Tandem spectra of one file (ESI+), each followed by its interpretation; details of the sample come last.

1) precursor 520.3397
* m/z: 184.0739 Int.: 100 C5H15NO4P+
* m/z: 104.1081 Int.: 21 C5H14NO+
* m/z: 185.0771 Int.: 17
* m/z: 517.3787 Int.: 13
* m/z: 520.3406 Int.: 13 precursor
* m/z: 124.9993 Int.: 11 C2H6O4P+
* m/z: 86.0981 Int.: 8
* m/z: 189.1160 Int.: 7
* m/z: 197.1040 Int.: 7
* m/z: 83.0866 Int.: 6 C6H11+
* m/z: 503.3321 Int.: 6
* m/z: 107.0908 Int.: 5
* m/z: 151.1103 Int.: 5
* m/z: 179.1047 Int.: 5
* m/z: 284.1768 Int.: 5
* m/z: 258.1124 Int.: 5 C15H16NO3+
* m/z: 267.0695 Int.: 5
* m/z: 125.0971 Int.: 5 C8H13O+
* m/z: 182.9495 Int.: 5
* m/z: 309.1433 Int.: 5
* m/z: 99.1013 Int.: 4
* m/z: 159.1178 Int.: 4 C12H15+
* m/z: 287.1758 Int.: 4 C15H28O3P+
* m/z: 117.0699 Int.: 4 C9H9+
* m/z: 281.1346 Int.: 4
* m/z: 314.1760 Int.: 4
* m/z: 403.2055 Int.: 4
* m/z: 106.0731 Int.: 4
Assignment: Level 3: LPC 18:2 | C26H50NO7P | [M+H]+. RT 361 s.

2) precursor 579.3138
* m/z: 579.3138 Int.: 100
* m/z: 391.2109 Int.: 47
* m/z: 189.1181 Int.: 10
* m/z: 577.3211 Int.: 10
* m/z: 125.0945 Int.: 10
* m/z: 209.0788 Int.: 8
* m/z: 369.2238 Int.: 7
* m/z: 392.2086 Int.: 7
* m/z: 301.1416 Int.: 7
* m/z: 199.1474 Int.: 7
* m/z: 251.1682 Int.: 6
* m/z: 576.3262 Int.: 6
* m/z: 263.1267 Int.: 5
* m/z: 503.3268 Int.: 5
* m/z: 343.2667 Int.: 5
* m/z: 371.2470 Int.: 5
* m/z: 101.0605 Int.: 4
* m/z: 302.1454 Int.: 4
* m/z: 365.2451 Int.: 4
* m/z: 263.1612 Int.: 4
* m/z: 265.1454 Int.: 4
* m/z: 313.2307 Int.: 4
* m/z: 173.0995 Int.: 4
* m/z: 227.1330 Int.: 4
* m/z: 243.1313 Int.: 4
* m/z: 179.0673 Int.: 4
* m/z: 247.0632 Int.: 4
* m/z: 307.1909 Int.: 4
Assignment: Not annotated. RT 374 s.

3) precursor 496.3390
* m/z: 184.0734 Int.: 100 C5H15NO4P+
* m/z: 104.1073 Int.: 31 C5H14NO+
* m/z: 86.0968 Int.: 15 C5H12N+
* m/z: 125.0024 Int.: 13
* m/z: 496.3401 Int.: 12 precursor
* m/z: 478.3291 Int.: 11 C24H49NO6P+ (loss of H2O)
* m/z: 125.0967 Int.: 11 C8H13O+
* m/z: 185.0774 Int.: 11
* m/z: 186.0790 Int.: 7
* m/z: 313.2737 Int.: 7 C19H37O3+
* m/z: 479.3315 Int.: 6
* m/z: 109.1011 Int.: 6 C8H13+
* m/z: 241.2041 Int.: 6
* m/z: 191.1056 Int.: 5 C12H15O2+
* m/z: 123.0813 Int.: 5 C8H11O+
* m/z: 360.2065 Int.: 5
* m/z: 184.1257 Int.: 5
* m/z: 305.1501 Int.: 5
* m/z: 226.8688 Int.: 4
* m/z: 374.2111 Int.: 4
* m/z: 151.1141 Int.: 4
* m/z: 181.0768 Int.: 4
* m/z: 279.2299 Int.: 4
* m/z: 293.2311 Int.: 4
* m/z: 111.0820 Int.: 4
* m/z: 133.1020 Int.: 4 C10H13+
* m/z: 139.1109 Int.: 4 C9H15O+
* m/z: 139.1393 Int.: 4
Assignment: [M+H]+ of LPC 16:0, C24H50NO7P (rule-based lipid annotation). RT 377 s.

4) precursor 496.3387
* m/z: 184.0734 Int.: 100 C5H15NO4P+
* m/z: 104.1083 Int.: 15
* m/z: 413.3253 Int.: 15
* m/z: 125.0000 Int.: 10 C2H6O4P+
* m/z: 496.3374 Int.: 7 precursor
* m/z: 105.1073 Int.: 6
* m/z: 86.0973 Int.: 6 C5H12N+
* m/z: 185.0756 Int.: 5
* m/z: 217.1502 Int.: 5
* m/z: 478.3254 Int.: 5
* m/z: 117.0615 Int.: 5
* m/z: 414.3265 Int.: 5
* m/z: 107.0888 Int.: 4
* m/z: 189.1663 Int.: 4
Assignment: LPC 16:0, C24H50NO7P, [M+H]+; lysophosphatidylcholine by its class-specific fragments. RT 381 s.

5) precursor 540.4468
* m/z: 133.0866 Int.: 100
* m/z: 89.0601 Int.: 51
* m/z: 177.1115 Int.: 35
* m/z: 523.4194 Int.: 28 C28H59O8+ (loss of NH3)
* m/z: 327.1997 Int.: 23 C14H31O8+
* m/z: 239.1501 Int.: 15 C10H23O6+
* m/z: 195.1231 Int.: 15 C8H19O5+
* m/z: 285.2798 Int.: 13 C18H37O2+
* m/z: 197.2270 Int.: 13 C14H29+
* m/z: 117.0918 Int.: 12 C6H13O2+
* m/z: 85.1029 Int.: 11
* m/z: 221.1383 Int.: 10
* m/z: 328.2040 Int.: 10
* m/z: 283.1760 Int.: 10 C12H27O7+
* m/z: 286.2804 Int.: 8
* m/z: 97.1035 Int.: 7
* m/z: 113.1315 Int.: 6 C8H17+
* m/z: 241.2565 Int.: 6
* m/z: 99.1192 Int.: 5
* m/z: 134.0858 Int.: 5
* m/z: 265.1612 Int.: 5
* m/z: 131.0701 Int.: 5 C6H11O3+
* m/z: 107.0723 Int.: 5
* m/z: 329.3034 Int.: 5
* m/z: 91.0651 Int.: 5
* m/z: 391.3299 Int.: 4
* m/z: 524.4324 Int.: 4
* m/z: 435.3592 Int.: 4
Assignment: C28H62NO8+; most likely C28H58O8 as [M+NH4]+. No structure assigned. Class: Organooxygen compounds. RT 434 s.
Structure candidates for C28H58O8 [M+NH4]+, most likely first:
  0.52 CCCCCCCCCCCCCCOCCOCCOCCOCCOCCOCCOCCO
  0.48 other

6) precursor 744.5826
* m/z: 133.0865 Int.: 100 C6H13O3+
* m/z: 177.1129 Int.: 76 C8H17O4+
* m/z: 89.0609 Int.: 43
* m/z: 727.5565 Int.: 35 C38H79O12+ (loss of NH3)
* m/z: 744.5825 Int.: 30 precursor
* m/z: 313.3110 Int.: 26 C20H41O2+
* m/z: 117.0914 Int.: 20 C6H13O2+
* m/z: 227.1267 Int.: 18 C12H19O4+
* m/z: 111.1176 Int.: 16 C8H15+
* m/z: 127.1477 Int.: 15 C9H19+
* m/z: 221.1391 Int.: 15 C10H21O5+
* m/z: 728.5576 Int.: 15
* m/z: 225.2549 Int.: 15
* m/z: 357.3362 Int.: 13 C22H45O3+
* m/z: 97.1039 Int.: 13
* m/z: 327.1979 Int.: 11
* m/z: 169.1954 Int.: 10 C12H25+
* m/z: 85.1018 Int.: 10 C6H13+
* m/z: 371.2259 Int.: 10 C16H35O9+
* m/z: 265.1674 Int.: 10
* m/z: 175.0964 Int.: 9 C8H15O4+
* m/z: 293.2180 Int.: 9
* m/z: 269.2814 Int.: 8
* m/z: 503.3049 Int.: 8 C22H47O12+
* m/z: 178.1210 Int.: 8
* m/z: 134.0903 Int.: 8
* m/z: 530.4438 Int.: 8
* m/z: 183.2126 Int.: 7
Assignment: C38H82NO12+; most likely C38H78O12 as [M+NH4]+. No structure assigned. RT 466 s.
Structure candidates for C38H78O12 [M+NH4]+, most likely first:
  0.43 CCCCCCCCCCCCCCCCOCCOCCOCCOCCOCCOCCOCCOCCOCCOCCOCCO
  0.57 other

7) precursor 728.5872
* m/z: 133.0861 Int.: 100
* m/z: 227.1273 Int.: 57 C12H19O4+
* m/z: 177.1142 Int.: 34
* m/z: 249.1093 Int.: 31
* m/z: 89.0611 Int.: 21
* m/z: 453.2489 Int.: 17
* m/z: 505.3481 Int.: 16
* m/z: 163.1109 Int.: 16 C11H15O+
* m/z: 483.3675 Int.: 16
* m/z: 728.5869 Int.: 16 precursor
* m/z: 685.4294 Int.: 15
* m/z: 189.1140 Int.: 15 C12H15NO+•
* m/z: 543.3631 Int.: 14
* m/z: 221.1382 Int.: 14
* m/z: 341.3366 Int.: 14
* m/z: 711.5648 Int.: 12 C38H79O11+ (loss of NH3)
* m/z: 228.1318 Int.: 12
* m/z: 521.3817 Int.: 12
* m/z: 484.3740 Int.: 11
* m/z: 475.2338 Int.: 11
* m/z: 97.0992 Int.: 10
* m/z: 117.0914 Int.: 10 C6H13O2+
* m/z: 455.2495 Int.: 9
* m/z: 386.3694 Int.: 9
* m/z: 686.4349 Int.: 9
* m/z: 209.1170 Int.: 9 C12H17O3+
* m/z: 476.2292 Int.: 9
* m/z: 544.3700 Int.: 8 C25H54NO11+
Assignment: The ion is C38H82NO11+. Class: Organooxygen compounds. RT 502 s.

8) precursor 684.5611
* m/z: 133.0865 Int.: 100
* m/z: 177.1128 Int.: 41
* m/z: 89.0605 Int.: 33
* m/z: 667.5326 Int.: 21 C36H75O10+ (loss of NH3)
* m/z: 496.2680 Int.: 20
* m/z: 608.3928 Int.: 19
* m/z: 684.5659 Int.: 16 precursor
* m/z: 125.0962 Int.: 15 C8H13O+
* m/z: 167.1080 Int.: 14
* m/z: 415.2499 Int.: 13
* m/z: 664.4612 Int.: 13
* m/z: 668.5350 Int.: 13 C35H74NO10+ (loss of CH4)
* m/z: 497.2710 Int.: 12
* m/z: 221.1411 Int.: 11
* m/z: 341.3386 Int.: 11
* m/z: 135.1000 Int.: 11
* m/z: 552.3346 Int.: 10
* m/z: 189.1125 Int.: 10 C9H17O4+
* m/z: 361.2310 Int.: 10
* m/z: 509.3914 Int.: 9
* m/z: 137.0977 Int.: 9
* m/z: 239.2365 Int.: 9 C16H31O+
* m/z: 553.3282 Int.: 8
* m/z: 135.1168 Int.: 8 C10H15+
* m/z: 117.0910 Int.: 8 C6H13O2+
* m/z: 187.1512 Int.: 8
* m/z: 265.1680 Int.: 8
* m/z: 95.0499 Int.: 7 C6H7O+
Assignment: C36H78NO10+; most likely C36H74O10 as [M+NH4]+. No structure assigned. Class: Organooxygen compounds. RT 503 s.
Structure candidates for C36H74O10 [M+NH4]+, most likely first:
  0.43 CCCCCCCCCCCCCCCCCCOCCOCCOCCOCCOCCOCCOCCOCCOCCO
  0.57 other

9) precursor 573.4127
* m/z: 317.1725 Int.: 100 C17H26NaO4+
* m/z: 318.1748 Int.: 19
* m/z: 573.4099 Int.: 15 precursor
Assignment: C33H58NaO6+; most likely C33H58O6 as [M+Na]+. No structure assigned. RT 516 s.

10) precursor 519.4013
* m/z: 263.1617 Int.: 100 C14H24NaO3+
* m/z: 519.3984 Int.: 21 precursor
* m/z: 264.1652 Int.: 17
Assignment: C30H56NaO5+; most likely C30H56O5 as [M+Na]+. No structure assigned. Class: Fatty Acyls. RT 544 s.

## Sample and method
Species: Homo sapiens
Acquired on: maXis
Material: hand skin swab
Clinical group: transplant recipients, chronic illness
Method: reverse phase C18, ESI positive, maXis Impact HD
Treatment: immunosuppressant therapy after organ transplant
Side: Right
Time: clinic visit
Extract: methanol 100%
Project: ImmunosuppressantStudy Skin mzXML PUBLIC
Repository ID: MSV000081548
